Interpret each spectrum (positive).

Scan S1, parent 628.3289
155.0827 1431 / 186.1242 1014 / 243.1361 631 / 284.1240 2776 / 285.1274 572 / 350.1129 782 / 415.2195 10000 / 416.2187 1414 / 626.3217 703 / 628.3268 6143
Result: Likely formula C27H45N7O10 ([M+H]+, ion C27H46N7O10+). Estimated probability 0.95. tR 2.5 min.
Candidates for C27H45N7O10 [M+H]+, with the chance of each: CCC(C)C(NC(=O)C(CCC(=O)O)NC(=O)CNC(=O)C1CCCN1C(=O)C(NC(=O)C(N)CC(N)=O)C(C)C)C(=O)O (in silico) (8%); CC(C)CC(NC(=O)C(CCC(=O)O)NC(=O)CNC(=O)C1CCCN1C(=O)C(NC(=O)C(N)CC(N)=O)C(C)C)C(=O)O (in silico) (3%); other (89%)
Peak formulas, by exact mass: 628.3268 = precursor; 416.2187 = C22H30N3O5+; 415.2195 = C18H31N4O7+; 284.1240 = C12H18N3O5+; 243.1361 = C12H15N6+; 186.1242 = C8H16N3O2+

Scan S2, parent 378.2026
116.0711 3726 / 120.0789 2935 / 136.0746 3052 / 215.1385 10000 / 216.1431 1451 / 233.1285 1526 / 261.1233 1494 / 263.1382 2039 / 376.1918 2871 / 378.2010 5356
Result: Likely formula C19H27N3O5 ([M+H]+, ion C19H28N3O5+). Likely class: Carboxylic acids and derivatives. Estimated probability 0.93. tR 2.6 min.
Candidates for C19H27N3O5 [M+H]+, with the chance of each: Tyr-Pro-Val, CC(C)C(NC(=O)C1CCCN1C(=O)C(N)Cc1ccc(O)cc1)C(=O)O (20%); Tyr-Val-Pro, CC(C)C(NC(=O)C(N)Cc1ccc(O)cc1)C(=O)N1CCCC1C(=O)O (12%); Val-Tyr-Pro, CC(C)C(N)C(=O)NC(Cc1ccc(O)cc1)C(=O)N1CCCC1C(=O)O (4%); other (64%)
Peak formulas, by exact mass: 378.2010 = precursor; 263.1382 = C14H19N2O3+; 261.1233 = C14H17N2O3+; 233.1285 = C13H17N2O2+; 215.1385 = C10H19N2O3+; 116.0711 = C5H10NO2+

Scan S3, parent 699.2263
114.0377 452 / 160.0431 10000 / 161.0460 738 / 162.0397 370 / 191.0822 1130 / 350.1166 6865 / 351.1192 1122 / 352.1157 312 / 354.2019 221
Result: Ion formula C32H39N6O8S2+; adduct and structure open. Likely class: Peptidomimetics. Estimated probability 0.99. tR 2.9 min.
Peak formulas, by exact mass: 191.0822 = C10H11N2O2+; 160.0431 = C6H10NO2S+; 114.0377 = C5H8NS+

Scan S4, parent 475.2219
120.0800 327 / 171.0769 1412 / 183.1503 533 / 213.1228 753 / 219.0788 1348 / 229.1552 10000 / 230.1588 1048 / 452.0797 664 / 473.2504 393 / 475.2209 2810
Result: Likely formula C20H34N4O7S ([M+H]+, ion C20H35N4O7S+). Estimated probability 0.94. tR 2.9 min.
Candidates for C20H34N4O7S [M+H]+, with the chance of each: CCC(C)C(NC(=O)C1CCCN1C(=O)C(CCSC)NC(=O)C(N)CC(=O)O)C(=O)O (in silico) (10%); CSCCC(NC(=O)C(N)CC(=O)O)C(=O)N1CCCC1C(=O)NC(CC(C)C)C(=O)O (in silico) (4%); other (86%)
Peak formulas, by exact mass: 475.2209 = precursor; 229.1552 = C11H21N2O3+; 219.0788 = C14H9N3+•; 213.1228 = C10H17N2O3+; 171.0769 = C7H11N2O3+

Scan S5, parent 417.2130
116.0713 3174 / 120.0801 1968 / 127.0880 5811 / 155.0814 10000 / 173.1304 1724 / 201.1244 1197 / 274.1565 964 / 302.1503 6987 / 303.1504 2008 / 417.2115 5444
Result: Likely formula C21H28N4O5 ([M+H]+, ion C21H29N4O5+). Likely class: Polypeptides. Estimated probability 0.92. tR 2.9 min.
Candidates for C21H28N4O5 [M+H]+, with the chance of each: NCC(=O)N1CCCC1C(=O)NC(Cc1ccccc1)C(=O)N1CCCC1C(=O)O (in silico) (16%); other (84%)
Peak formulas, by exact mass: 417.2115 = precursor; 303.1504 = C20H19N2O+; 302.1503 = C16H20N3O3+; 201.1244 = C9H17N2O3+; 155.0814 = C7H11N2O2+; 120.0801 = C8H10N+; 116.0713 = C5H10NO2+

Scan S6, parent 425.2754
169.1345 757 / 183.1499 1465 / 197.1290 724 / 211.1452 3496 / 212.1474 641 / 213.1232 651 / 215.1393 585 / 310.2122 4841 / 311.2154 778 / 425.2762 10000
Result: Likely formula C21H36N4O5 ([M+H]+, ion C21H37N4O5+). Estimated probability 0.97. tR 3.0 min.
Candidates for C21H36N4O5 [M+H]+, with the chance of each: CC(C)CC(N)C(=O)N1CCCC1C(=O)NC(C(=O)N1CCCC1C(=O)O)C(C)C (in silico) (7%); CCC(C)C(N)C(=O)N1CCCC1C(=O)NC(C(=O)N1CCCC1C(=O)O)C(C)C (in silico) (5%); other (88%)
Peak formulas, by exact mass: 425.2762 = precursor; 310.2122 = C16H28N3O3+; 215.1393 = C10H19N2O3+; 213.1232 = C10H17N2O3+; 211.1452 = C11H19N2O2+; 197.1290 = C10H17N2O2+; 183.1499 = C10H19N2O+; 169.1345 = C9H17N2O+

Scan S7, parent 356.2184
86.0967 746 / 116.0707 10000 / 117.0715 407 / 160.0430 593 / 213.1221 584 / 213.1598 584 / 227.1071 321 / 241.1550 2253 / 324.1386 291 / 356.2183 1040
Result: Likely formula C17H29N3O5 ([M+H]+, ion C17H30N3O5+). Likely class: Carboxylic acids and derivatives. Estimated probability 0.96. tR 3.1 min.
Peak formulas, by exact mass: 356.2183 = precursor; 241.1550 = C12H21N2O3+; 213.1598 = C11H21N2O2+; 116.0707 = C5H10NO2+; 86.0967 = C5H12N+

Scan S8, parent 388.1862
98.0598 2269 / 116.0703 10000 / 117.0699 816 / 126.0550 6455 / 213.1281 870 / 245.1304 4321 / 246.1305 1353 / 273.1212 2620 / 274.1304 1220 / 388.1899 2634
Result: Likely formula C20H25N3O5 ([M+H]+, ion C20H26N3O5+). Likely class: Carboxylic acids and derivatives. Estimated probability 0.94. tR 3.1 min.
Candidates for C20H25N3O5 [M+H]+, with the chance of each: O=CN1CCCC1C(=O)NC(Cc1ccccc1)C(=O)N1CCCC1C(=O)O (in silico) (20%); other (80%)
Peak formulas, by exact mass: 388.1899 = precursor; 274.1304 = C15H18N2O3+•; 213.1281 = C15H17O+; 126.0550 = C6H8NO2+; 117.0699 = C9H9+; 116.0703 = C5H10NO2+; 98.0598 = C5H8NO+

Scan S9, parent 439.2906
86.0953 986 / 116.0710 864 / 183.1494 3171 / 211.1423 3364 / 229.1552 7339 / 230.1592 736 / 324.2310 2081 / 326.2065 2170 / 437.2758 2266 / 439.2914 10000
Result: Likely formula C22H38N4O5 ([M+H]+, ion C22H39N4O5+). Likely class: Polypeptides. Estimated probability 0.94. tR 3.1 min.
Candidates for C22H38N4O5 [M+H]+, with the chance of each: CCC(C)C(N)C(=O)N1CCCC1C(=O)NC(CC(C)C)C(=O)N1CCCC1C(=O)O (in silico) (7%); CC(C)CC(N)C(=O)N1CCCC1C(=O)NC(CC(C)C)C(=O)N1CCCC1C(=O)O (in silico) (6%); CCC(C)C(NC(=O)C1CCCN1C(=O)C(N)CC(C)C)C(=O)N1CCCC1C(=O)O (in silico) (4%); other (83%)
Peak formulas, by exact mass: 439.2914 = precursor; 326.2065 = C16H28N3O4+; 324.2310 = C20H28N4+•; 229.1552 = C11H21N2O3+; 183.1494 = C10H19N2O+; 116.0710 = C5H10NO2+

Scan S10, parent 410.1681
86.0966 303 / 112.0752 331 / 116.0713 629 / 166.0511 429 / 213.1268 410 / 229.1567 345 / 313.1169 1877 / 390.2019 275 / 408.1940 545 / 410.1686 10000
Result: Likely formula C20H25N3O5 ([M+Na]+, ion C20H25N3NaO5+). Likely class: Carboxylic acids and derivatives. Another ion of the same compound would help confirm this. Estimated probability 0.91. tR 3.2 min.
Peak formulas, by exact mass: 410.1686 = precursor; 313.1169 = C15H18N2NaO4+ loss of C5H7NO; 229.1567 = C14H22NaO+; 213.1268 = C15H17O+; 166.0511 = C9H7N2Na+•; 116.0713 = C5H10NO2+; 112.0752 = C6H10NO+; 86.0966 = C5H12N+

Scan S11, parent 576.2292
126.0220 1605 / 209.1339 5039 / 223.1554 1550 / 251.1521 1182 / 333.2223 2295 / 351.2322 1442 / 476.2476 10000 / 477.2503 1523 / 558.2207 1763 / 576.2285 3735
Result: Ion C26H33F2N7O4P+; neutral C26H32F2N7O4P, RDBE 14; structure open. tR 3.2 min.
Peak formulas, by exact mass: 576.2285 = precursor; 558.2207 = C26H31F2N7O3P+ loss of H2O; 223.1554 = C11H19N4O+

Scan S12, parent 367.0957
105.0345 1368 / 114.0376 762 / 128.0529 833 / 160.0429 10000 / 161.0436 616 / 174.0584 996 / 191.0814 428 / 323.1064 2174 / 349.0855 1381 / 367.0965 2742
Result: Likely formula C16H18N2O6S ([M+H]+, ion C16H19N2O6S+). Estimated probability 0.96. tR 3.2 min.
Candidates for C16H18N2O6S [M+H]+, with the chance of each: CC1(C)SC(C(NC(=O)C(=O)c2ccccc2)C(=O)O)NC1C(=O)O (in silico) (15%); CC1(C)SC(C(=O)C(NC(=O)c2ccccc2)C(=O)O)NC1C(=O)O (in silico) (5%); other (80%)
Peak formulas, by exact mass: 367.0965 = precursor; 349.0855 = C16H17N2O5S+ loss of H2O; 323.1064 = C15H19N2O4S+ loss of CO2; 191.0814 = C10H11N2O2+; 174.0584 = C7H12NO2S+; 160.0429 = C6H10NO2S+; 128.0529 = C6H10NS+; 114.0376 = C5H8NS+; 105.0345 = C7H5O+

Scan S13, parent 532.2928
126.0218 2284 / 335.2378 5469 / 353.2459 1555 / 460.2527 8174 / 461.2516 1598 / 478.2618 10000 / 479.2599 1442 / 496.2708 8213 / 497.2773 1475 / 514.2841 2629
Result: Likely formula C26H45NO8S ([M+H]+, ion C26H46NO8S+). Likely class: Steroids and steroid derivatives. Estimated probability 0.97. tR 3.3 min.
Peak formulas, by exact mass: 514.2841 = C26H44NO7S+ loss of H2O; 478.2618 = C26H40NO5S+ loss of 3 H2O; 460.2527 = C26H38NO4S+ loss of H8O4; 335.2378 = C24H31O+; 126.0218 = C2H8NO3S+

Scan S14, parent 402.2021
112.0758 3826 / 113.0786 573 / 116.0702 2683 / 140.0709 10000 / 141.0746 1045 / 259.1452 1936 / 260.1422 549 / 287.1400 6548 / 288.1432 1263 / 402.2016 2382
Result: Likely formula C21H27N3O5 ([M+H]+, ion C21H28N3O5+). Likely class: Polypeptides. Estimated probability 0.98. tR 3.3 min.
Candidates for C21H27N3O5 [M+H]+, with the chance of each: CC(=O)N1CCCC1C(=O)NC(Cc1ccccc1)C(=O)N1CCCC1C(=O)O (in silico) (23%); other (77%)
Peak formulas, by exact mass: 402.2016 = precursor; 287.1400 = C16H19N2O3+; 259.1452 = C15H19N2O2+; 140.0709 = C7H10NO2+; 116.0702 = C5H10NO2+; 112.0758 = C6H10NO+

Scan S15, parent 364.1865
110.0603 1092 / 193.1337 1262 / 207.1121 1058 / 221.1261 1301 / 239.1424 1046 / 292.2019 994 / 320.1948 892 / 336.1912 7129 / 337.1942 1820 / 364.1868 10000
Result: Ion formula C18H26N3O5+; adduct and structure open. Estimated probability 0.92. tR 3.5 min.
Peak formulas, by exact mass: 364.1868 = precursor; 336.1912 = C17H26N3O4+ loss of CO; 292.2019 = C16H26N3O2+ loss of C2O3; 239.1424 = C17H19O+; 207.1121 = C11H15N2O2+; 193.1337 = C11H17N2O+; 110.0603 = C6H8NO+

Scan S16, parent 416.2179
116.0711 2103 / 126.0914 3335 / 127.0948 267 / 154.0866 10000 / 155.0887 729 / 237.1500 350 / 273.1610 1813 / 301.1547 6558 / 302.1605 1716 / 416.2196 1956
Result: Likely formula C22H29N3O5 ([M+H]+, ion C22H30N3O5+). Estimated probability 0.96. tR 3.6 min.
Peak formulas, by exact mass: 416.2196 = precursor; 301.1547 = C17H21N2O3+; 154.0866 = C8H12NO2+; 126.0914 = C7H12NO+; 116.0711 = C5H10NO2+

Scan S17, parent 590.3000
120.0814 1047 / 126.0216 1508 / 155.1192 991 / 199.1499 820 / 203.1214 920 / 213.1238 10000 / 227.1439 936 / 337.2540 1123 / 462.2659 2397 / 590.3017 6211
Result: Likely formula C29H43N5O6S ([M+H]+, ion C29H44N5O6S+). Likely class: Polypeptides. Estimated probability 0.95. tR 3.7 min.
Candidates for C29H43N5O6S [M+H]+, with the chance of each: CSCCC(NC(=O)C(N)C(C)C)C(=O)NC(Cc1ccccc1)C(=O)N1CCCC1C(=O)N1CCCC1C(=O)O (in silico) (10%); other (90%)
Peak formulas, by exact mass: 590.3017 = precursor; 337.2540 = C24H33O+; 227.1439 = C16H19O+; 213.1238 = C10H17N2O3+; 203.1214 = C9H19N2OS+; 126.0216 = C2H8NO3S+; 120.0814 = C8H10N+

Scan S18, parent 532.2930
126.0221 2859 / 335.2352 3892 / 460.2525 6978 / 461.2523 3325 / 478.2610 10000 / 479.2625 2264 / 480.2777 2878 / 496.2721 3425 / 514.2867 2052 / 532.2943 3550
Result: Likely formula C26H45NO8S ([M+H]+, ion C26H46NO8S+). Likely class: Steroids and steroid derivatives. Estimated probability 0.96. tR 3.9 min.
Peak formulas, by exact mass: 532.2943 = precursor; 496.2721 = C26H42NO6S+ loss of 2 H2O; 478.2610 = C26H40NO5S+ loss of 3 H2O; 460.2525 = C26H38NO4S+ loss of H8O4; 126.0221 = C2H8NO3S+

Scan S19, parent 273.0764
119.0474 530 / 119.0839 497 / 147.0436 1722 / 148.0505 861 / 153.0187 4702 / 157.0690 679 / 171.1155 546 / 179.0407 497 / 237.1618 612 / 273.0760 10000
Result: Ion formula C15H13O5+; adduct and structure open. Estimated probability 0.98. tR 4.2 min.
Peak formulas, by exact mass: 273.0760 = precursor; 153.0187 = C7H5O4+; 147.0436 = C9H7O2+

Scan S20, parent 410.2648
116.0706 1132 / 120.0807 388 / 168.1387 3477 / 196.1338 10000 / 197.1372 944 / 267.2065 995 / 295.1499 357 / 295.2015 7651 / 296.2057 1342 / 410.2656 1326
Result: Likely formula C21H35N3O5 ([M+H]+, ion C21H36N3O5+). Likely class: Carboxylic acids and derivatives. Estimated probability 0.99. tR 4.3 min.
Peak formulas, by exact mass: 410.2656 = precursor; 295.2015 = C16H27N2O3+; 267.2065 = C15H27N2O2+; 196.1338 = C11H18NO2+; 168.1387 = C10H18NO+; 116.0706 = C5H10NO2+

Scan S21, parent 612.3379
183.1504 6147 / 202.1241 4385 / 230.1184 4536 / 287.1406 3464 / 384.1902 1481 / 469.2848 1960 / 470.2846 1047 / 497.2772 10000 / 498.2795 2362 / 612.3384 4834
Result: Likely formula C32H45N5O7 ([M+H]+, ion C32H46N5O7+). Estimated probability 0.90. tR 4.5 min.
Peak formulas, by exact mass: 612.3384 = precursor; 497.2772 = C27H37N4O5+; 470.2846 = C23H40N3O7+; 469.2848 = C31H37N2O2+; 384.1902 = C18H28N2O7+•; 230.1184 = C14H16NO2+

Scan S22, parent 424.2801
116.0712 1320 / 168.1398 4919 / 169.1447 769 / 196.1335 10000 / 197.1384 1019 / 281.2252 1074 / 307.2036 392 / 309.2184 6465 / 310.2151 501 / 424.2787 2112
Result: Likely formula C22H37N3O5 ([M+H]+, ion C22H38N3O5+). Estimated probability 0.95. tR 4.7 min.
Peak formulas, by exact mass: 424.2787 = precursor; 309.2184 = C17H29N2O3+; 196.1335 = C11H18NO2+; 116.0712 = C5H10NO2+

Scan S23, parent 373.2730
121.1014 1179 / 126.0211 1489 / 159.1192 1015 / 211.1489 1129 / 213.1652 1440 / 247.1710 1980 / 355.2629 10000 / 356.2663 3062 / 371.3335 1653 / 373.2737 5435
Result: Ion formula C24H37O3+; adduct and structure open. Likely class: Steroids and steroid derivatives. Estimated probability 0.95. tR 4.7 min.
Peak formulas, by exact mass: 373.2737 = precursor; 355.2629 = C24H35O2+ loss of H2O; 211.1489 = C16H19+; 121.1014 = C9H13+

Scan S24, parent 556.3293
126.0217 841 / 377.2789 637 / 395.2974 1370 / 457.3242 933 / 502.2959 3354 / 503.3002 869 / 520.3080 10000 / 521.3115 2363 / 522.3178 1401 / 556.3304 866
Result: Ion formula C29H50NO7S+; adduct and structure open. Likely class: Steroids and steroid derivatives. Estimated probability 0.99. tR 4.8 min.
Peak formulas, by exact mass: 556.3304 = precursor; 520.3080 = C29H46NO5S+ loss of 2 H2O; 502.2959 = C26H46O7S+•; 395.2974 = C24H43O2S+; 126.0217 = C2H8NO3S+

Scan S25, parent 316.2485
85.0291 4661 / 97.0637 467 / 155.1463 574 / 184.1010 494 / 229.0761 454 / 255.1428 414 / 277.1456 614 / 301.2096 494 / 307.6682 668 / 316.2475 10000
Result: Level 3: CAR 10:0 | C17H33NO4 | [M+H]+. tR 5.2 min.
Peak formulas, by exact mass: 316.2475 = precursor; 85.0291 = C4H5O2+

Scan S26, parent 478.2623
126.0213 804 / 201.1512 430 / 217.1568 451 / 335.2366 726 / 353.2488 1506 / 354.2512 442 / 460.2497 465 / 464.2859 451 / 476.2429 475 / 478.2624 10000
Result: Ion formula C26H40NO5S+; adduct and structure open. Likely class: Steroids and steroid derivatives. Estimated probability 0.99. tR 5.3 min.
Peak formulas, by exact mass: 478.2624 = precursor; 353.2488 = C24H33O2+; 335.2366 = C24H31O+; 201.1512 = C14H19N+•; 126.0213 = C2H8NO3S+

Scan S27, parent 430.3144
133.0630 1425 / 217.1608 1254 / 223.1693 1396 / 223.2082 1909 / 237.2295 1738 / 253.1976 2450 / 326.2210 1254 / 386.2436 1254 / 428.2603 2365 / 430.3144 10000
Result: Lipid: CAR 16:1;O2 (C23H43NO6, [M+H]+). tR 6.1 min.
Peak formulas, by exact mass: 430.3144 = precursor; 223.1693 = C14H23O2+

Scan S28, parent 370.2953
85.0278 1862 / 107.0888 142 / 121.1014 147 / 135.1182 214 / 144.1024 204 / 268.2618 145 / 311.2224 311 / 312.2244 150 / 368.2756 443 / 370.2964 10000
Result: [M+H]+ of CAR 14:1, C21H39NO4 (rule-based lipid annotation). tR 6.5 min.
Peak formulas, by exact mass: 370.2964 = precursor; 311.2224 = C18H31O4+ loss of C3H9N; 144.1024 = C7H14NO2+; 121.1014 = C9H13+; 85.0278 = C4H5O2+

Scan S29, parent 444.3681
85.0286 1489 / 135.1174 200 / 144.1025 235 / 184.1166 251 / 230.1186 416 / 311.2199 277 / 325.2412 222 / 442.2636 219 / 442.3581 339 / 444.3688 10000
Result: Level 3: CAR 18:0;O | C25H49NO5 | [M+H]+. The places of the oxygens and of any double bond are not determined. tR 6.5 min.
Peak formulas, by exact mass: 444.3688 = precursor; 144.1025 = C7H14NO2+; 135.1174 = C10H15+; 85.0286 = C4H5O2+

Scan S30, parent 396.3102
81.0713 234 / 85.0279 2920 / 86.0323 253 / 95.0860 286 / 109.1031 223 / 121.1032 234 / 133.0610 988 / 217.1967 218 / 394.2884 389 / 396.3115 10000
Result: Ion formula C23H42NO4+; adduct and structure open. Likely class: Fatty Acyls. Estimated probability 0.98. tR 6.8 min.
Peak formulas, by exact mass: 396.3115 = precursor; 95.0860 = C7H11+; 85.0279 = C4H5O2+

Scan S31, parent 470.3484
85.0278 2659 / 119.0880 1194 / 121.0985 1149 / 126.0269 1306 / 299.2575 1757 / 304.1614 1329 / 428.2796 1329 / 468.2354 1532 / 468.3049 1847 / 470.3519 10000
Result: Level 3: CAR 19:2;O2 | C26H47NO6 | [M+H]+. tR 6.8 min.
Peak formulas, by exact mass: 470.3519 = precursor; 299.2575 = C18H35O3+; 85.0278 = C4H5O2+

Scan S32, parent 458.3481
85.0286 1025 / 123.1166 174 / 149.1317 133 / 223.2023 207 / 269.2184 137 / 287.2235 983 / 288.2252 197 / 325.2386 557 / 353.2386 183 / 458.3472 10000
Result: Level 3: CAR 18:1;O2 | C25H47NO6 | [M+H]+. Only the carbons, unsaturation and extra oxygens of the chain are known. tR 6.9 min.
Peak formulas, by exact mass: 458.3472 = precursor; 325.2386 = C19H33O4+; 149.1317 = C11H17+; 123.1166 = C9H15+; 85.0286 = C4H5O2+

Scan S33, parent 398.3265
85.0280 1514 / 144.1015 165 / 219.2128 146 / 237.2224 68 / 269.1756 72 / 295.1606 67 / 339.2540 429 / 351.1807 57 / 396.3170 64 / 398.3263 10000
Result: [M+H]+ of CAR 16:1, C23H43NO4 (rule-based lipid annotation). Double-bond position and branching are not determined. tR 7.4 min.
Peak formulas, by exact mass: 398.3263 = precursor; 339.2540 = C20H35O4+ loss of C3H9N; 269.1756 = C15H25O4+; 144.1015 = C7H14NO2+; 85.0280 = C4H5O2+

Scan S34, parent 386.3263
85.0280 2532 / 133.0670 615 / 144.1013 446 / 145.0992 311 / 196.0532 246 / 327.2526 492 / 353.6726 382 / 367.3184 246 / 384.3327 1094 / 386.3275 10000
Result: Lipid: CAR 15:0 (C22H43NO4, [M+H]+). tR 7.5 min.
Peak formulas, by exact mass: 386.3275 = precursor; 327.2526 = C19H35O4+ loss of C3H9N; 144.1013 = C7H14NO2+; 85.0280 = C4H5O2+

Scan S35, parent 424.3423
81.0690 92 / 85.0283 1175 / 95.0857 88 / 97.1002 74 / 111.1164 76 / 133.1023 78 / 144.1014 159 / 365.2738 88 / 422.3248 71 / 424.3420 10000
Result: Ion formula C25H46NO4+; adduct and structure open. Likely class: Fatty Acyls. Estimated probability 1.00. tR 7.6 min.
Peak formulas, by exact mass: 424.3420 = precursor; 144.1014 = C7H14NO2+; 111.1164 = C8H15+; 97.1002 = C7H13+; 95.0857 = C7H11+; 85.0283 = C4H5O2+; 81.0690 = C6H9+

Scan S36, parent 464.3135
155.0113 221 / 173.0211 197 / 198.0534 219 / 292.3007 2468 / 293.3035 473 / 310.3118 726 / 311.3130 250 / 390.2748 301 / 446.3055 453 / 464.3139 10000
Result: Likely formula C23H46NO6P ([M+H]+, ion C23H47NO6P+). Likely class: Glycerophospholipids. Estimated probability 0.98. tR 7.9 min.
Candidates for C23H46NO6P [M+H]+, with the chance of each: CCCCCC=CCC=CCCCCCCCCNCCOP(=O)(O)OCC(O)CO (in silico) (14%); other (86%)
Peak formulas, by exact mass: 464.3139 = precursor; 292.3007 = C20H38N+; 198.0534 = C5H13NO5P+; 173.0211 = C3H10O6P+; 155.0113 = C3H8O5P+

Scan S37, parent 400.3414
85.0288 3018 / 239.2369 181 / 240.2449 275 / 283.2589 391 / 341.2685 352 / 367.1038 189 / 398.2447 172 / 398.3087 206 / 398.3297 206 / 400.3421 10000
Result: Ion formula C23H46NO4+; adduct and structure open. Likely class: Fatty Acyls. Estimated probability 0.99. tR 7.9 min.
Peak formulas, by exact mass: 400.3421 = precursor; 341.2685 = C20H37O4+ loss of C3H9N; 239.2369 = C16H31O+; 85.0288 = C4H5O2+

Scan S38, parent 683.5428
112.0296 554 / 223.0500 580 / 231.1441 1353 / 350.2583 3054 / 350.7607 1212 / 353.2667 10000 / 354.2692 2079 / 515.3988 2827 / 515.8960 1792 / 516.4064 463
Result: Ion formula C38H76NaO8+; adduct and structure open. Estimated probability 0.99. tR 9.4 min.
Peak formulas, by exact mass: 353.2667 = C19H38NaO4+

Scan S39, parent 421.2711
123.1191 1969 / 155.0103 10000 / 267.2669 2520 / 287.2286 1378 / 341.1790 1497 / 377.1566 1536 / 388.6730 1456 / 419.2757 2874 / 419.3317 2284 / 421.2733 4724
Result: Unknown. tR 10.2 min.

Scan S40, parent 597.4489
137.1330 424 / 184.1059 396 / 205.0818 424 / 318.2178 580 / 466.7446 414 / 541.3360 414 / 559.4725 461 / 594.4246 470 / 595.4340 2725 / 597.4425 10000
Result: No confident match or formula. tR 11.5 min.

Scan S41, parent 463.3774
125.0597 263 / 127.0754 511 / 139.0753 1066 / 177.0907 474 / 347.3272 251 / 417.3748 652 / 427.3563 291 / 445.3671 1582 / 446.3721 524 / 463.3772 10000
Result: Ion formula C29H51O4+; adduct and structure open. Estimated probability 0.95. tR 11.9 min.
Candidates for C29H50O4 [M+H]+, with the chance of each: Alpha-Tocospiro A, CC(=O)C1(O)C(C)=C(C)C(=O)C12CCC(C)(CCCC(C)CCCC(C)CCCC(C)C)O2 (7%); CC(=O)C12OC(C)(CCCC(C)CCCC(C)CCCC(C)C)CCC1(O)C(=O)C(C)=C2C (3%); other (90%)
Peak formulas, by exact mass: 463.3772 = precursor; 445.3671 = C29H49O3+ loss of H2O; 427.3563 = C29H47O2+ loss of 2 H2O; 177.0907 = C11H13O2+; 139.0753 = C8H11O2+; 127.0754 = C7H11O2+; 125.0597 = C7H9O2+

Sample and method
Source: Mus musculus
Mass spectrometer: maXis
Study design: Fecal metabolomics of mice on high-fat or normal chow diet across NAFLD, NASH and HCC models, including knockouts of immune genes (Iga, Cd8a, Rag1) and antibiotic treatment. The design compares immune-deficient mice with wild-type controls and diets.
Strain: C57Bl/6
Time: 6 months
Material: feces
Extract: ethanol-water (9:1)
Method: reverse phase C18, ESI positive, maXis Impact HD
Health: NASH, obesity, ABX
Antibiotics: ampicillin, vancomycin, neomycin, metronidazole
Treatment: high-fat diet
Data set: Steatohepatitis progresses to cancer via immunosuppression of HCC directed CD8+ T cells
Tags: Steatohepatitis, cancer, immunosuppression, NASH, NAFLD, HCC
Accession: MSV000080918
